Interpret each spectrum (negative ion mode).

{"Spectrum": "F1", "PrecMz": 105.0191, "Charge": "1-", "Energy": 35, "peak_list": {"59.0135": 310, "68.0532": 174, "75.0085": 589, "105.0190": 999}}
Ion formula C3H5O4-; adduct and structure open. (p = 0.92). Elutes at 0.0 min.
Assigned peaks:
  105.0190: C3H5O4- precursor
  75.0085: C2H3O3- (loss of CH2O)
  59.0135: C2H3O2- (loss of CH2O2)

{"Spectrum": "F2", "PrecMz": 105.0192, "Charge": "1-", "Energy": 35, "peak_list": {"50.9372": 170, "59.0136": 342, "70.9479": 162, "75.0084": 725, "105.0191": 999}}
Ion formula C3H5O4-; adduct and structure open. (p = 0.99). Elutes at 0.2 min.
Assigned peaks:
  105.0191: C3H5O4- precursor
  75.0084: C2H3O3- (loss of CH2O)
  59.0136: C2H3O2- (loss of CH2O2)

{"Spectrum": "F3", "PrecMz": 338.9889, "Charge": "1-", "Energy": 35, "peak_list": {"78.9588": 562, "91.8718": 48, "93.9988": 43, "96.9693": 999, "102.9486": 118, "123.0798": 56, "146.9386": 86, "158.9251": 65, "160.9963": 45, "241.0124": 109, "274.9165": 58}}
Ion C6H13O12P2-, likely [M-H]- of C6H14O12P2; structure open. Class: Organooxygen compounds. (p = 0.97). Elutes at 0.2 min.
Assigned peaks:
  96.9693: H2O4P-
  78.9588: O3P-
Chance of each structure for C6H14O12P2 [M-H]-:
  Fosfructose, O=P(O)(O)OCC1OC(O)(COP(=O)(O)O)C(O)C1O, p=30%
  1,6-di-O-phosphono-fructose, O=C(COP(=O)(O)O)C(O)C(O)C(O)COP(=O)(O)O, p=14%
  Fructose 2,6-bisphosphate, O=P(O)(O)OCC1OC(CO)(OP(=O)(O)O)C(O)C1O, p=13%
  not listed, p=43%

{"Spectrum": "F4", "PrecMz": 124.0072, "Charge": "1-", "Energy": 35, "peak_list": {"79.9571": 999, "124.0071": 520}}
[M-H]- of C2H7NO3S: Taurine, NCCS(=O)(=O)O. Class: Organic sulfonic acids and derivatives. (p = 0.97). Elutes at 0.7 min.
Chance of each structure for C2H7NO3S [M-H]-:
  Taurine, NCCS(=O)(=O)O, p=97%
  not listed, p=3%

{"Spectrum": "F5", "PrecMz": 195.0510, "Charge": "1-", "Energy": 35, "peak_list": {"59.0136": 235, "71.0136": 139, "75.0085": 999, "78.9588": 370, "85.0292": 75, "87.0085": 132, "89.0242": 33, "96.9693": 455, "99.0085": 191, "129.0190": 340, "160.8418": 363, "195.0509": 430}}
Ion formula C6H11O7-; adduct and structure open. Class: Organooxygen compounds. (p = 1.00). Elutes at 0.7 min.
Assigned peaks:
  195.0509: C6H11O7- precursor
  129.0190: C5H5O4- (loss of CH6O3)
  99.0085: C4H3O3- (loss of C2H8O4)
  87.0085: C3H3O3- (loss of C3H8O4)
  85.0292: C4H5O2- (loss of C2H6O5)
  75.0085: C2H3O3- (loss of C4H8O4)
  71.0136: C3H3O2- (loss of C3H8O5)
  59.0136: C2H3O2- (loss of C4H8O5)

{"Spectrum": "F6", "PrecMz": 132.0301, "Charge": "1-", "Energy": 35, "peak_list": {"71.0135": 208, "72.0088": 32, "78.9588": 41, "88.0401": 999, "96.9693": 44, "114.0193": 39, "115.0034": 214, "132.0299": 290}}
[M-H]- of C4H7NO4: Aspartic acid, NC(CC(=O)O)C(=O)O. Class: Carboxylic acids and derivatives. (p = 0.97). Elutes at 0.8 min.
Assigned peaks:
  132.0299: C4H6NO4- precursor
  115.0034: C4H3O4- (loss of NH3)
  88.0401: C3H6NO2- (loss of CO2)
  71.0135: C3H3O2- (loss of CH3NO2)
Chance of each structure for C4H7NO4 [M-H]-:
  Aspartic acid, NC(CC(=O)O)C(=O)O, p=97%
  not listed, p=3%

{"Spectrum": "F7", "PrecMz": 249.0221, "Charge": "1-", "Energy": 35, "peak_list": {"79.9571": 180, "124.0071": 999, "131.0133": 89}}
Ion formula C4H13N2O6S2-; adduct and structure open. Class: Organic sulfonic acids and derivatives. This ion alone may not settle the call. (p = 0.98). Elutes at 0.8 min.
Assigned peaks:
  124.0071: C2H6NO3S- (loss of C2H7NO3S)

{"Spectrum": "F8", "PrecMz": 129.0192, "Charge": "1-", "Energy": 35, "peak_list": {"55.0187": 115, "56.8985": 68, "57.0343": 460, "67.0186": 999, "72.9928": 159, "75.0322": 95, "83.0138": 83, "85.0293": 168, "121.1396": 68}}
Ion formula C5H5O4-; adduct and structure open. (p = 1.00). Elutes at 0.8 min.
Assigned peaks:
  85.0293: C4H5O2- (loss of CO2)
  83.0138: C4H3O2- (loss of CH2O2)
  72.9928: C2HO3- (loss of C3H4O)
  67.0186: C4H3O- (loss of CH2O3)
  57.0343: C3H5O- (loss of C2O3)
  55.0187: C3H3O- (loss of C2H2O3)

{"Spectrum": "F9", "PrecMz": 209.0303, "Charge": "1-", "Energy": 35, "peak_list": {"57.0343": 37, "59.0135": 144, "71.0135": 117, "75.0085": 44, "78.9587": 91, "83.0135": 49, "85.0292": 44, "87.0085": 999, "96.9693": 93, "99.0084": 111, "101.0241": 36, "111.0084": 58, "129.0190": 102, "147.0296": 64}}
Ion C6H9O8-, likely [M-H]- of C6H10O8; structure open. (p = 0.99). Elutes at 0.8 min.
Assigned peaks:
  147.0296: C5H7O5- (loss of CH2O3)
  129.0190: C5H5O4- (loss of CH4O4)
  111.0084: C5H3O3- (loss of CH6O5)
  99.0084: C4H3O3- (loss of C2H6O5)
  87.0085: C3H3O3- (loss of C3H6O5)
  85.0292: C4H5O2- (loss of C2H4O6)
  83.0135: C4H3O2- (loss of C2H6O6)
  75.0085: C2H3O3- (loss of C4H6O5)
  71.0135: C3H3O2- (loss of C3H6O6)
  59.0135: C2H3O2- (loss of C4H6O6)
Chance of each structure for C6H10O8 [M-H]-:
  2-hydroxy-2-(1,2,3-trihydroxypropyl)propanedioic acid, O=C(O)C(O)(C(=O)O)C(O)C(O)CO, p=8%
  O=C(O)C(=O)C(O)C(O)C(O)C(O)O (in silico), p=5%
  not listed, p=87%

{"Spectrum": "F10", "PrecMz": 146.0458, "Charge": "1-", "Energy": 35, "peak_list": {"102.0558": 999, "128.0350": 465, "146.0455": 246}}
Ion formula C5H8NO4-; adduct and structure open. Class: Carboxylic acids and derivatives. (p = 1.00). Elutes at 0.8 min.
Assigned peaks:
  146.0455: C5H8NO4- precursor
  128.0350: C5H6NO3- (loss of H2O)
  102.0558: C4H8NO2- (loss of CO2)

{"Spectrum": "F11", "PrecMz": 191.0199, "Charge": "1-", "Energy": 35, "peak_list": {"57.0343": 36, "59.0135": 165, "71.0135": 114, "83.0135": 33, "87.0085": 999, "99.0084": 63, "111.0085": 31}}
Ion formula C6H7O7-; adduct and structure open. (p = 1.00). Elutes at 0.8 min.
Assigned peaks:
  99.0084: C4H3O3- (loss of C2H4O4)
  87.0085: C3H3O3- (loss of C3H4O4)
  71.0135: C3H3O2- (loss of C3H4O5)
  59.0135: C2H3O2- (loss of C4H4O5)

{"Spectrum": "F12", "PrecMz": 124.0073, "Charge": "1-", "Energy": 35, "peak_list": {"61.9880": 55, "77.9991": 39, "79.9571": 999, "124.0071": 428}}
Ion C2H6NO3S-, likely [M-H]- of C2H7NO3S; structure open. (p = 0.92). Elutes at 0.8 min.
Chance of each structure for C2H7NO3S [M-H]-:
  Taurine, NCCS(=O)(=O)O, p=48%
  not listed, p=52%

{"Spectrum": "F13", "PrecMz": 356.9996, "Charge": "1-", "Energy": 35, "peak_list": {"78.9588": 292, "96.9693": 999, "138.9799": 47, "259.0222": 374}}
Ion formula C6H15O13P2-; adduct and structure open. (p = 0.99). Elutes at 0.8 min.
Assigned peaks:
  259.0222: C6H12O9P- (loss of H3PO4)
  138.9799: C2H4O5P-
  96.9693: H2O4P-
  78.9588: O3P-

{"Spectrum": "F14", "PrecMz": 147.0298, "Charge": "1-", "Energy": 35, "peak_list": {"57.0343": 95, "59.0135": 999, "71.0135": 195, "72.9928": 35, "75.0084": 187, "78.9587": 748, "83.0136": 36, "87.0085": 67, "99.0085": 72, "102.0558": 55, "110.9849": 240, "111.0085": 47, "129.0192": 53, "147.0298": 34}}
Ion formula C5H7O5-; adduct and structure open. (p = 1.00). Elutes at 0.9 min.
Assigned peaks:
  147.0298: C5H7O5- precursor
  129.0192: C5H5O4- (loss of H2O)
  111.0085: C5H3O3- (loss of 2 H2O)
  99.0085: C4H3O3- (loss of CH4O2)
  87.0085: C3H3O3- (loss of C2H4O2)
  75.0084: C2H3O3- (loss of C3H4O2)
  71.0135: C3H3O2- (loss of C2H4O3)
  59.0135: C2H3O2- (loss of C3H4O3)
  57.0343: C3H5O- (loss of C2H2O4)

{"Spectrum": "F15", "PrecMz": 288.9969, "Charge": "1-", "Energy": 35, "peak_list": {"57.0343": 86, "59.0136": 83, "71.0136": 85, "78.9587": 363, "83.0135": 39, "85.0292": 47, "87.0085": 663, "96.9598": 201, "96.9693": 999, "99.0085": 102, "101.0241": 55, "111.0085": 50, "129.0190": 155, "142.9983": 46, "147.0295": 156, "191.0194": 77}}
Ion C6H10O11P-, likely [M-H]- of C6H11O11P; structure open. (p = 0.99). Elutes at 0.9 min.
Assigned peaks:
  191.0194: C6H7O7- (loss of H3PO4)
  147.0295: C5H7O5- (loss of CH3O6P)
  142.9983: C5H3O5- (loss of CH7O6P)
  129.0190: C5H5O4- (loss of CH5O7P)
  111.0085: C5H3O3- (loss of CH7O8P)
  101.0241: C4H5O3- (loss of C2H5O8P)
  99.0085: C4H3O3- (loss of C2H7O8P)
  96.9693: H2O4P- (loss of C6H8O7)
  87.0085: C3H3O3-
  85.0292: C4H5O2-
  78.9587: O3P-
  71.0136: C3H3O2-
  59.0136: C2H3O2-
  57.0343: C3H5O-
Chance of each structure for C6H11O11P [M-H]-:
  O=C(O)C(O)(C(=O)O)C(O)C(O)COP(=O)(O)O (in silico), p=8%
  2,3,4-trihydroxy-5-phosphonooxyhexanedioic acid, O=C(O)C(O)C(O)C(O)C(OP(=O)(O)O)C(=O)O, p=7%
  2,3,5-trihydroxy-4-phosphonooxyadipic acid, O=C(O)C(O)C(O)C(OP(=O)(O)O)C(O)C(=O)O, p=5%
  O=C(O)C(=O)C(O)C(O)C(O)C(O)OP(=O)(O)O (in silico), p=3%
  not listed, p=77%

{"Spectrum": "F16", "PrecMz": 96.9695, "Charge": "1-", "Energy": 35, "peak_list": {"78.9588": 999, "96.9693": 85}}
Ion formula H2O4P-; adduct and structure open. May be an in-source fragment. (p = 0.91). Elutes at 0.9 min.
Assigned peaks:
  96.9693: H2O4P- precursor
  78.9588: O3P- (loss of H2O)

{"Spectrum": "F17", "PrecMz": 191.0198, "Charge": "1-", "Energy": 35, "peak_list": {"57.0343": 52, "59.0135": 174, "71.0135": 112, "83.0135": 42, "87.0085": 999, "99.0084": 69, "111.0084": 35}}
Ion formula C6H7O7-; adduct and structure open. (p = 1.00). Elutes at 0.9 min.
Assigned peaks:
  99.0084: C4H3O3- (loss of C2H4O4)
  87.0085: C3H3O3- (loss of C3H4O4)
  83.0135: C4H3O2- (loss of C2H4O5)
  71.0135: C3H3O2- (loss of C3H4O5)
  59.0135: C2H3O2- (loss of C4H4O5)
  57.0343: C3H5O- (loss of C3H2O6)

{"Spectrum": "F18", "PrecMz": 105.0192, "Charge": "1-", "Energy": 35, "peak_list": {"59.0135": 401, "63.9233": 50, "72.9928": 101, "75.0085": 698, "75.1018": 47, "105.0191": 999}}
Ion formula C3H5O4-; adduct and structure open. Class: Organooxygen compounds. (p = 0.99). Elutes at 0.9 min.
Assigned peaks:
  105.0191: C3H5O4- precursor
  75.0085: C2H3O3- (loss of CH2O)
  72.9928: C2HO3- (loss of CH4O)
  59.0135: C2H3O2- (loss of CH2O2)

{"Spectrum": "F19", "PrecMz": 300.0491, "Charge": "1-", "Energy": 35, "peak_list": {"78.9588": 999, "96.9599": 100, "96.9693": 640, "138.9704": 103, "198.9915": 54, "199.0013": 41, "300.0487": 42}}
Ion formula C8H15NO9P-; adduct and structure open. Class: Organooxygen compounds. (p = 1.00). Elutes at 0.9 min.
Assigned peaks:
  300.0487: C8H15NO9P- precursor
  199.0013: C4H8O7P- (loss of C4H7NO2)
  96.9693: H2O4P-
  78.9588: O3P-

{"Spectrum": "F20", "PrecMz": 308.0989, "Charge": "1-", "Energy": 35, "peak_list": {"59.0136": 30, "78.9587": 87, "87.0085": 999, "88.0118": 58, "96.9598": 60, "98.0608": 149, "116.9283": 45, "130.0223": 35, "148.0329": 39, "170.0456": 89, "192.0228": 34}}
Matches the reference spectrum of N-acetylneuraminate. Formula C11H19NO9, ion [M-H]-, structure CC(=O)NC1C(O)CC(O)(C(=O)O)OC1C(O)C(O)CO. Ambiguous: Aceneuramic acid (CC(=O)NC(C(O)CC(=O)C(=O)O)C(O)C(O)C(O)CO) fits too. Class: Organic oxygen compounds / Organooxygen compounds. Elutes at 0.9 min.
Assigned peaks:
  170.0456: C7H8NO4- (loss of C4H10O5)
  98.0608: C5H8NO-
  87.0085: C3H3O3-
  59.0136: C2H3O2-

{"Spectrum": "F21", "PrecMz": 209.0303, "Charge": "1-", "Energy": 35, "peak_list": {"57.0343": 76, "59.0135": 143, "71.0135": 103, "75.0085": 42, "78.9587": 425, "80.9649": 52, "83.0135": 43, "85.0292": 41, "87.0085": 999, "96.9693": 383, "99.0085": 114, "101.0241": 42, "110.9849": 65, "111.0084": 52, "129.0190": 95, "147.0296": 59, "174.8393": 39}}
Ion C6H9O8-, likely [M-H]- of C6H10O8; structure open. (p = 0.99). Elutes at 0.9 min.
Assigned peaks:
  147.0296: C5H7O5- (loss of CH2O3)
  129.0190: C5H5O4- (loss of CH4O4)
  111.0084: C5H3O3- (loss of CH6O5)
  101.0241: C4H5O3- (loss of C2H4O5)
  99.0085: C4H3O3- (loss of C2H6O5)
  87.0085: C3H3O3- (loss of C3H6O5)
  85.0292: C4H5O2- (loss of C2H4O6)
  83.0135: C4H3O2- (loss of C2H6O6)
  75.0085: C2H3O3- (loss of C4H6O5)
  71.0135: C3H3O2- (loss of C3H6O6)
  59.0135: C2H3O2- (loss of C4H6O6)
  57.0343: C3H5O- (loss of C3H4O7)
Chance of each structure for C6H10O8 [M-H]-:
  2-hydroxy-2-(1,2,3-trihydroxypropyl)propanedioic acid, O=C(O)C(O)(C(=O)O)C(O)C(O)CO, p=8%
  O=C(O)C(=O)C(O)C(O)C(O)C(O)O (in silico), p=5%
  not listed, p=87%

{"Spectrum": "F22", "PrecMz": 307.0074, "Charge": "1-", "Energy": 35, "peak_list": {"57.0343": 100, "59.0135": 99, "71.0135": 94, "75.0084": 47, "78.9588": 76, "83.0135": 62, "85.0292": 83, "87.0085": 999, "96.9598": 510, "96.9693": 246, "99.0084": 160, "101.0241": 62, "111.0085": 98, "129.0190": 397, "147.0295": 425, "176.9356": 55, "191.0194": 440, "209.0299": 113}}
Ion formula C6H12O12P-; adduct and structure open. This ion alone may not settle the call. (p = 0.96). Elutes at 0.9 min.
Assigned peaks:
  209.0299: C6H9O8- (loss of H3PO4)
  147.0295: C5H7O5- (loss of CH5O7P)
  129.0190: C5H5O4- (loss of CH7O8P)
  111.0085: C5H3O3- (loss of CH9O9P)
  101.0241: C4H5O3-
  99.0084: C4H3O3-
  96.9693: H2O4P-
  87.0085: C3H3O3-
  85.0292: C4H5O2-
  83.0135: C4H3O2-
  78.9588: O3P-
  75.0084: C2H3O3-
  71.0135: C3H3O2-
  59.0135: C2H3O2-
  57.0343: C3H5O-

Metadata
Source: Homo sapiens
Mass spectrometer: Thermo Fusion Tribrid Orbitrap
Preparation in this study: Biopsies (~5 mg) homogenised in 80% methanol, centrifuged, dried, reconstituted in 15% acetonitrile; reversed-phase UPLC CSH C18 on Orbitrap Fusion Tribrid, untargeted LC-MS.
Sample metadata: material: colon biopsy; clinical group: ulcerative colitis; treatment: after FMT-AID; chromatography: Reversed phase; ACQUITY UPLC CSH C18 (100 x 1 mm, 1.7 um); factor: Post-FMT
Data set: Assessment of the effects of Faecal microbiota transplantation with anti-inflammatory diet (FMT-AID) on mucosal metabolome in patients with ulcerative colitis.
